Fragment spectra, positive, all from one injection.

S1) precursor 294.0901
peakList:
  294.090: 48  # precursor
  279.067: 4
  237.077: 3
  236.074: 32
  234.058: 7  # C12H12NO2S+ (loss of CH4N2O)
  204.097: 7
  203.094: 75
  202.086: 4  # C12H12NO2+ (loss of CH4N2OS)
  188.070: 4  # C11H10NO2+ (loss of C2H6N2OS)
  186.091: 3
  175.099: 9
  174.091: 46
  172.108: 8
  171.104: 100
  170.096: 18
  160.076: 15  # C10H10NO+ (loss of C3H6N2O2S)
  158.096: 2
  156.080: 2
  146.096: 3
  132.081: 7  # C9H10N+ (loss of C4H6N2O3S)
Call: Likely formula C13H15N3O3S ([M+H]+, ion C13H16N3O3S+). (p = 0.98). Elutes at 2198 s.
Structure candidates for C13H15N3O3S [M+H]+, most likely first: CN(C)c1cccc2c(S(=O)(=O)NNC=O)cccc12 (in silico), p=13%; other, p=87%

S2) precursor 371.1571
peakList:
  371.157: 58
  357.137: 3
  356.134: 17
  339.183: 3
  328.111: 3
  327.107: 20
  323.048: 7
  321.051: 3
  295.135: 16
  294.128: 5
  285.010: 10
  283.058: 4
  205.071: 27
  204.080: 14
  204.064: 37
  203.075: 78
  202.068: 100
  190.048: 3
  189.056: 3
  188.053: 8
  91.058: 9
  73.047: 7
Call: No annotation. Elutes at 2198 s.

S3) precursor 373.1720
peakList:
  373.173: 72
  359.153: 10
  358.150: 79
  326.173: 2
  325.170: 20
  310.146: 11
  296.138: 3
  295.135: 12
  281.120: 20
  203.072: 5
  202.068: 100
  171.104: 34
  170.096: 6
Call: Unassigned. Elutes at 2196 s.

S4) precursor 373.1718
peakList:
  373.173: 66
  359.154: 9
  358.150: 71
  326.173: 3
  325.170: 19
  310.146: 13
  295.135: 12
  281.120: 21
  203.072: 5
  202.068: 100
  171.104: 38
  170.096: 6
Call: Not annotated. Elutes at 2197 s.

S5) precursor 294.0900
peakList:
  294.090: 30  # precursor
  279.066: 3
  236.074: 31
  234.058: 5  # C12H12NO2S+ (loss of CH4N2O)
  204.096: 5
  203.094: 58
  188.070: 3
  175.099: 6
  174.091: 32
  172.108: 6
  171.104: 100
  170.096: 16
  160.076: 14  # C10H10NO+ (loss of C3H6N2O2S)
  132.081: 7  # C9H10N+ (loss of C4H6N2O3S)
Call: Likely formula C13H15N3O3S ([M+H]+, ion C13H16N3O3S+). (p = 0.98). Elutes at 2196 s.
Structure candidates for C13H15N3O3S [M+H]+, most likely first: CN(C)c1cccc2c(S(=O)(=O)NNC=O)cccc12 (in silico), p=13%; other, p=87%

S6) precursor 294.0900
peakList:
  294.090: 31  # precursor
  279.067: 4
  237.077: 3
  236.074: 29
  234.058: 6  # C12H12NO2S+ (loss of CH4N2O)
  204.097: 4
  203.094: 62
  202.086: 2
  188.070: 5  # C11H10NO2+ (loss of C2H6N2OS)
  175.099: 8
  174.091: 35
  172.108: 6
  171.104: 100
  170.096: 18
  160.076: 11  # C10H10NO+ (loss of C3H6N2O2S)
  158.096: 3
  146.096: 3
  132.081: 7  # C9H10N+ (loss of C4H6N2O3S)
Call: Likely formula C13H15N3O3S ([M+H]+, ion C13H16N3O3S+). Class: Naphthalenes. (p = 0.98). Elutes at 2197 s.
Structure candidates for C13H15N3O3S [M+H]+, most likely first: CN(C)c1cccc2c(S(=O)(=O)NNC=O)cccc12 (in silico), p=13%; other, p=87%

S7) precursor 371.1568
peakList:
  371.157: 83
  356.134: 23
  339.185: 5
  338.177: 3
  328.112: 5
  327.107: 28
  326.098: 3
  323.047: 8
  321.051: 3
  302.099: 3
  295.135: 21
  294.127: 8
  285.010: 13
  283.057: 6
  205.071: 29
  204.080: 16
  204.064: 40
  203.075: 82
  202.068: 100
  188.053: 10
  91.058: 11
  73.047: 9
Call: Not annotated. Elutes at 2199 s.

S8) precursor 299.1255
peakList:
  187.001: 62  # C4H12O2PS2+ (loss of C8H16)
  153.013: 7  # C4H10O2PS+ (loss of C8H18S)
  130.939: 100  # H4O2PS2+ (loss of C12H24)
  114.962: 3
  91.058: 2
  57.071: 14
Call: Likely formula C12H27O2PS2 ([M+H]+, ion C12H28O2PS2+). (p = 0.93). Elutes at 2196 s.
Structure candidates for C12H27O2PS2 [M+H]+, most likely first: 1-bis(butylsulfanyl)phosphoryloxybutane, CCCCOP(=O)(SCCCC)SCCCC, p=9%; CC(C)COP(=O)(SCC(C)C)SCC(C)C, p=9%; 2-bis(butan-2-ylsulfanyl)phosphoryloxybutane, CCC(C)OP(=O)(SC(C)CC)SC(C)CC, p=3%; other, p=79%

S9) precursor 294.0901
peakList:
  294.090: 27  # precursor
  279.065: 3
  236.074: 24
  234.058: 6  # C12H12NO2S+ (loss of CH4N2O)
  204.097: 4
  203.094: 57
  202.086: 3
  188.071: 3
  175.099: 6
  174.091: 31
  172.108: 7
  171.104: 100
  170.096: 18
  160.076: 12  # C10H10NO+ (loss of C3H6N2O2S)
  146.096: 2
  132.081: 5  # C9H10N+ (loss of C4H6N2O3S)
Call: Likely formula C13H15N3O3S ([M+H]+, ion C13H16N3O3S+). (p = 0.98). Elutes at 2195 s.
Structure candidates for C13H15N3O3S [M+H]+, most likely first: CN(C)c1cccc2c(S(=O)(=O)NNC=O)cccc12 (in silico), p=13%; other, p=87%

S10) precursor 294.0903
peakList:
  294.090: 36  # precursor
  279.067: 4
  237.076: 3
  236.074: 28
  234.058: 5  # C12H12NO2S+ (loss of CH4N2O)
  221.050: 2
  204.097: 5
  203.094: 64
  202.086: 4
  188.070: 3
  175.099: 8
  174.091: 39
  172.108: 8
  171.104: 100
  170.096: 17
  160.076: 15  # C10H10NO+ (loss of C3H6N2O2S)
  132.081: 7  # C9H10N+ (loss of C4H6N2O3S)
Call: Likely formula C13H15N3O3S ([M+H]+, ion C13H16N3O3S+). (p = 0.98). Elutes at 2198 s.
Structure candidates for C13H15N3O3S [M+H]+, most likely first: CN(C)c1cccc2c(S(=O)(=O)NNC=O)cccc12 (in silico), p=13%; other, p=87%

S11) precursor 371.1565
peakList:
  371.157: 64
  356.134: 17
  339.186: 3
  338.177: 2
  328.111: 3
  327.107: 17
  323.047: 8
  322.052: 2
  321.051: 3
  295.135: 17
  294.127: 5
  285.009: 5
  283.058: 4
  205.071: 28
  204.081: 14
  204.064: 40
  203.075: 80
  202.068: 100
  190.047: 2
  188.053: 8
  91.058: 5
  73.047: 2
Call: No annotation. Elutes at 2195 s.

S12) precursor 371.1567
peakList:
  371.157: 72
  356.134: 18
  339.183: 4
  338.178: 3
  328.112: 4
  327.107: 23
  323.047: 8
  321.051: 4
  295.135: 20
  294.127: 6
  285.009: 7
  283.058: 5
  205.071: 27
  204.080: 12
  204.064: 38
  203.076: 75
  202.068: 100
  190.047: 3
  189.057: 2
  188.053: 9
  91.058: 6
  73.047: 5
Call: Unassigned. Elutes at 2197 s.

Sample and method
Source given for the study: environmental samples
Method: carbonyl derivatization
Material: fracking fluid
Project: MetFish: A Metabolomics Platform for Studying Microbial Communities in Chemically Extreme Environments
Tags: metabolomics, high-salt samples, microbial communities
